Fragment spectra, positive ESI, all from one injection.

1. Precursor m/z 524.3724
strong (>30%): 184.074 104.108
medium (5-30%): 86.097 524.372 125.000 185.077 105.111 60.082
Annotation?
Fragments are those of a lysophosphatidylcholine. Mass fits LPC 18:0, C26H54NO7P, as [M+H]+. Branching and the place of the chain on the backbone are not determined. Eluted at 4.9 min.
Peak formulas, by exact mass: 60.082 C3H10N+; 86.097 C5H12N+; 104.108 C5H14NO+; 125.000 C2H6O4P+; 184.074 C5H15NO4P+; 524.372 precursor

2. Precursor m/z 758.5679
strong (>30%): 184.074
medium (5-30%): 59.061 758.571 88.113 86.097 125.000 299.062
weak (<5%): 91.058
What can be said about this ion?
Level 3: PC 34:2 | C42H80NO8P | [M+H]+. Sum composition; the individual chains are not resolved. Eluted at 5.2 min.
Peak formulas, by exact mass: 86.097 C5H12N+; 88.113 C5H14N+; 125.000 C2H6O4P+; 184.074 C5H15NO4P+; 758.571 precursor

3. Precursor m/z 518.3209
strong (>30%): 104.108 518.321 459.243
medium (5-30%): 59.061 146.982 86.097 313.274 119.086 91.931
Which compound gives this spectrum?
C24H50NO7P, seen as [M+Na]+: LPC 16:0. The spectrum gives chain length, not branching or attachment site. Belongs to lysophosphatidylcholine. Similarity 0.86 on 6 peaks. Eluted at 5.0 min.
Peak formulas, by exact mass: 86.097 C5H12N+; 104.108 C5H14NO+; 146.982 C2H5NaO4P+; 313.274 C19H37O3+; 518.321 precursor

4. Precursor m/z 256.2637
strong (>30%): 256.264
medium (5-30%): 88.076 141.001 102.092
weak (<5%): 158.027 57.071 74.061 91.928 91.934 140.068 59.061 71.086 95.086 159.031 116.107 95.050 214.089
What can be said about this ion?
The ion is C16H34NO+. Class: Fatty Acyls. Possibly formed in the source. Eluted at 5.0 min.
Peak formulas, by exact mass: 57.071 C4H9+; 71.086 C5H11+; 74.061 C3H8NO+; 88.076 C4H10NO+; 95.086 C7H11+; 102.092 C5H12NO+; 116.107 C6H14NO+; 256.264 precursor

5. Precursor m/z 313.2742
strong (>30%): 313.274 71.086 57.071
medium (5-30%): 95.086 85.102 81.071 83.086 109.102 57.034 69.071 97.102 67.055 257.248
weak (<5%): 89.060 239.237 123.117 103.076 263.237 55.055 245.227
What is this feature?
The ion is C19H37O3+. Class: Glycerolipids. Possibly formed in the source. Eluted at 5.2 min.
Peak formulas, by exact mass: 55.055 C4H7+; 57.034 C3H5O+; 57.071 C4H9+; 67.055 C5H7+; 69.071 C5H9+; 71.086 C5H11+; 81.071 C6H9+; 83.086 C6H11+; 85.102 C6H13+; 95.086 C7H11+; 97.102 C7H13+; 103.076 C5H11O2+; 109.102 C8H13+; 123.117 C9H15+; 239.237 C16H31O+ (C3H6O2 lost); 245.227 C18H29+ (CH8O3 lost); 257.248 C16H33O2+ (C3H4O lost); 263.237 C18H31O+ (CH6O2 lost); 313.274 precursor

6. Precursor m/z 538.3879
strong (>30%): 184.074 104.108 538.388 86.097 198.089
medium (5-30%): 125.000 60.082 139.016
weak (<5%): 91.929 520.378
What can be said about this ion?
Level 3: LPC 19:0 | C27H56NO7P | [M+H]+. The spectrum gives chain length, not branching or attachment site. Eluted at 5.2 min.
Peak formulas, by exact mass: 60.082 C3H10N+; 86.097 C5H12N+; 104.108 C5H14NO+; 125.000 C2H6O4P+; 139.016 C3H8O4P+; 184.074 C5H15NO4P+; 198.089 C6H17NO4P+; 520.378 C27H55NO6P+ (H2O lost); 538.388 precursor

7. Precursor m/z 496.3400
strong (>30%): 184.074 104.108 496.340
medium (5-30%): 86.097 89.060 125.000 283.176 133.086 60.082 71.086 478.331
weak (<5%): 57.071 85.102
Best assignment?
Lipid: LPC 16:0 (C24H50NO7P, [M+H]+). Eluted at 4.9 min.
Peak formulas, by exact mass: 57.071 C4H9+; 60.082 C3H10N+; 71.086 C5H11+; 85.102 C6H13+; 86.097 C5H12N+; 104.108 C5H14NO+; 125.000 C2H6O4P+; 184.074 C5H15NO4P+; 478.331 C24H49NO6P+ (H2O lost); 496.340 precursor

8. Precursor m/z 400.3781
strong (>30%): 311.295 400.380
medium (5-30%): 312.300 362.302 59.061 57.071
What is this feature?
The ion is C24H50NO3+. Eluted at 5.1 min.
Peak formulas, by exact mass: 57.071 C4H9+; 311.295 C20H39O2+ (C4H11NO lost); 400.380 precursor
Candidates for C24H50NO3 [M]+, with the chance of each: 2-hydroxyethyl-dimethyl-(2-octadecanoyloxyethyl)azanium, CCCCCCCCCCCCCCCCCC(=O)OCC[N+](C)(C)CCO: 0.42; none of these: 0.58

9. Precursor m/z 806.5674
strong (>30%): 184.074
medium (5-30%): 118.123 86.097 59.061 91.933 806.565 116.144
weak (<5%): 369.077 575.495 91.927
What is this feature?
Lipid: PC 38:6 (C46H80NO8P, [M+H]+). Sum composition; the individual chains are not resolved. Eluted at 5.2 min.
Peak formulas, by exact mass: 86.097 C5H12N+; 116.144 C7H18N+; 118.123 C6H16NO+; 184.074 C5H15NO4P+; 806.565 precursor

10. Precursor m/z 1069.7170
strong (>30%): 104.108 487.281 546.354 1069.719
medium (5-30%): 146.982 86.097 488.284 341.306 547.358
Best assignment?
The ion is C52H108N2NaO14P2+. Class: Glycerophospholipids. Eluted at 4.9 min.
Peak formulas, by exact mass: 86.097 C5H12N+; 104.108 C5H14NO+; 1069.719 precursor

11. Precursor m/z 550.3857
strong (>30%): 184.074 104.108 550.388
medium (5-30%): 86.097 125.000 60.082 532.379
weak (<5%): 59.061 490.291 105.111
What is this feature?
Lipid: LPC 20:1 (C28H56NO7P, [M+H]+). Eluted at 5.0 min.
Peak formulas, by exact mass: 60.082 C3H10N+; 86.097 C5H12N+; 104.108 C5H14NO+; 125.000 C2H6O4P+; 184.074 C5H15NO4P+; 532.379 C28H55NO6P+ (H2O lost); 550.388 precursor

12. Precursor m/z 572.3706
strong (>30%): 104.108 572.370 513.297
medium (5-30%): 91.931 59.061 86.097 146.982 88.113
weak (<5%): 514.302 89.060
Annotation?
C28H56NNaO7P+; most likely C28H56NO7P as [M+Na]+. No structure assigned. Class: Glycerophospholipids. Eluted at 5.0 min.
Peak formulas, by exact mass: 86.097 C5H12N+; 88.113 C5H14N+; 104.108 C5H14NO+; 146.982 C2H5NaO4P+; 513.297 C25H47NaO7P+ (C3H9N lost); 572.370 precursor

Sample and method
Source: Homo sapiens
Mass spectrometer: Q-Exactive
Preparation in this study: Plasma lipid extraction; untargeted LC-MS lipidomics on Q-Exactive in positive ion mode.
Method: positive mode LC-MS, Q-Exactive
Material: plasma
Clinical group: normal control
Dataset: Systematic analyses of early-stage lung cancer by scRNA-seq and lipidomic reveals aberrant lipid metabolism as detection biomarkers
